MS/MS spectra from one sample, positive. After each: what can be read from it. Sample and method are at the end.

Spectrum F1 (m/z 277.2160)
79.0548 (259, C6H7+ loss of C12H22O2), 81.0704 (419, C6H9+ loss of C12H20O2), 91.0546 (265, C7H7+ loss of C11H22O2), 93.0703 (420, C7H9+ loss of C11H20O2), 95.0859 (399, C7H11+ loss of C11H18O2), 105.0702 (401, C8H9+ loss of C10H20O2), 107.0858 (285, C8H11+ loss of C10H18O2), 119.0857 (349, C9H11+ loss of C9H18O2), 121.1013 (313, C9H13+ loss of C9H16O2), 133.1012 (422, C10H13+ loss of C8H16O2), 135.1168 (232, C10H15+ loss of C8H14O2), 147.1167 (310, C11H15+ loss of C7H14O2), 161.1323 (204, C12H17+ loss of C6H12O2), 175.1480 (276, C13H19+ loss of C5H10O2), 217.1949 (629, C16H25+ loss of C2H4O2), 241.1949 (196, C18H25+ loss of 2 H2O), 259.2054 (223, C18H27O+ loss of H2O), 277.2159 (999, C18H29O2+ (precursor))
Call: The ion is C18H29O2+. Observed at 6.3 min.

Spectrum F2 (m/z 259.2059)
81.0704 (67, C6H9+ loss of C12H18O), 91.0547 (85, C7H7+ loss of C11H20O), 97.0652 (51, C6H9O+ loss of C12H18), 105.0702 (999, C8H9+ loss of C10H18O), 117.0701 (56, C9H9+ loss of C9H18O), 119.0856 (70, C9H11+ loss of C9H16O), 129.0699 (58, C10H9+ loss of C8H18O), 131.0855 (43, C10H11+ loss of C8H16O), 133.1012 (57, C10H13+ loss of C8H14O), 157.1010 (53, C12H13+ loss of C6H14O), 159.1167 (41, C12H15+ loss of C6H12O), 161.1323 (156, C12H17+ loss of C6H10O), 171.1166 (169, C13H15+ loss of C5H12O), 173.1323 (63, C13H17+ loss of C5H10O), 175.1480 (477, C13H19+ loss of C5H8O), 185.1323 (42, C14H17+ loss of C4H10O), 241.1949 (273, C18H25+ loss of H2O), 259.2054 (419, C18H27O+ (precursor))
Call: The ion is C18H27O+. Possibly an in-source product of F1. Observed at 6.3 min.

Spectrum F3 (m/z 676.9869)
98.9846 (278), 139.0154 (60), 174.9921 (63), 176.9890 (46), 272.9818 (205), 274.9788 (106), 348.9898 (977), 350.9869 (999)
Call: No annotation. Observed at 6.3 min.

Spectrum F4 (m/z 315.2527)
81.0704 (281, C6H9+), 83.0860 (113, C6H11+), 93.0702 (82, C7H9+), 95.0859 (310, C7H11+), 97.1016 (50, C7H13+), 107.0858 (89, C8H11+), 109.1014 (179, C8H13+), 121.1012 (144, C9H13+ loss of C9H22O4), 123.1169 (107, C9H15+ loss of C9H20O4), 135.1167 (114, C10H15+ loss of C8H20O4), 137.1324 (77, C10H17+ loss of C8H18O4), 147.1166 (70, C11H15+ loss of C7H20O4), 149.1323 (124, C11H17+ loss of C7H18O4), 161.1322 (73, C12H17+ loss of C6H18O4), 243.2103 (141, C18H27+ loss of H8O4), 261.2209 (165, C18H29O+ loss of 3 H2O), 279.2314 (999, C18H31O2+ loss of 2 H2O), 297.2419 (69, C18H33O3+ loss of H2O)
Call: Likely formula C18H34O4 ([M+H]+, ion C18H35O4+). Observed at 6.3 min.
Chance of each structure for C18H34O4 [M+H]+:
  18-hydroxy-(9,10)-epoxy-octadecanoate, O=C(O)CCCCCCCC1OC1CCCCCCCCO 0.10
  not listed 0.90

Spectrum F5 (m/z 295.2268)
79.0548 (370, C6H7+), 81.0704 (999, C6H9+), 93.0703 (402, C7H9+), 95.0859 (912, C7H11+), 105.0702 (452, C8H9+ loss of C10H22O3), 107.0858 (362, C8H11+ loss of C10H20O3), 119.0857 (311, C9H11+ loss of C9H20O3), 121.1013 (411, C9H13+ loss of C9H18O3), 125.0598 (483, C7H9O2+ loss of C11H22O), 133.1012 (344, C10H13+ loss of C8H18O3), 135.1169 (376, C10H15+ loss of C8H16O3), 143.0702 (803, C7H11O3+ loss of C11H20), 147.1167 (329, C11H15+ loss of C7H16O3), 161.1323 (365, C12H17+ loss of C6H14O3), 175.1480 (408, C13H19+ loss of C5H12O3), 231.2105 (345, C17H27+ loss of CH2O2 + H2O), 259.2054 (360, C18H27O+ loss of 2 H2O), 277.2159 (909, C18H29O2+ loss of H2O)
Call: The ion is C18H31O3+. Observed at 6.3 min.

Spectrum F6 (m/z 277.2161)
79.0548 (233, C6H7+ loss of C12H22O2), 81.0704 (331, C6H9+ loss of C12H20O2), 91.0547 (192, C7H7+ loss of C11H22O2), 93.0703 (424, C7H9+ loss of C11H20O2), 95.0859 (285, C7H11+ loss of C11H18O2), 105.0702 (325, C8H9+ loss of C10H20O2), 107.0858 (295, C8H11+ loss of C10H18O2), 119.0857 (207, C9H11+ loss of C9H18O2), 121.1013 (321, C9H13+ loss of C9H16O2), 133.1012 (242, C10H13+ loss of C8H16O2), 135.1168 (270, C10H15+ loss of C8H14O2), 147.1167 (240, C11H15+ loss of C7H14O2), 149.1324 (204, C11H17+ loss of C7H12O2), 161.1323 (200, C12H17+ loss of C6H12O2), 175.1480 (275, C13H19+ loss of C5H10O2), 241.1948 (160, C18H25+ loss of 2 H2O), 259.2053 (172, C18H27O+ loss of H2O), 277.2159 (999, C18H29O2+ (precursor))
Call: The ion is C18H29O2+. Observed at 6.4 min.

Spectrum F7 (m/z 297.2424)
79.0547 (265, C6H7+), 81.0704 (619, C6H9+), 83.0860 (286, C6H11+), 93.0702 (411, C7H9+), 95.0859 (629, C7H11+), 97.1015 (181, C7H13+), 107.0857 (388, C8H11+ loss of C10H22O3), 109.1014 (278, C8H13+ loss of C10H20O3), 121.1012 (999, C9H13+ loss of C9H20O3), 123.1168 (178, C9H15+ loss of C9H18O3), 135.1167 (752, C10H15+ loss of C8H18O3), 149.0959 (252, C10H13O+ loss of C8H20O2), 149.1323 (239, C11H17+ loss of C7H16O3), 219.2103 (175, C16H27+ loss of C2H6O3), 233.2260 (544, C17H29+ loss of CH2O2 + H2O), 243.2103 (298, C18H27+ loss of 3 H2O), 261.2209 (438, C18H29O+ loss of 2 H2O), 279.2313 (206, C18H31O2+ loss of H2O)
Call: The ion is C18H33O3+. Observed at 6.4 min.

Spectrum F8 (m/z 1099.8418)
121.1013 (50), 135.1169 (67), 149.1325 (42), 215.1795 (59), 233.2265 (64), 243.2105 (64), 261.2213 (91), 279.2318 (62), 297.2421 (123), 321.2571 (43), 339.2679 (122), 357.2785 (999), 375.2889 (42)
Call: Unknown. Observed at 6.5 min.

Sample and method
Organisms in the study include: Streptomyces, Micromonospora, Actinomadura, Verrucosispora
Instrument: Q Exactive
Run details: medium: medium A1; material: bacterial culture crude extract; strain: PTE-013; method: Q Exactive, C18, positive mode; extract: ethyl acetate; time: 7 days
Study: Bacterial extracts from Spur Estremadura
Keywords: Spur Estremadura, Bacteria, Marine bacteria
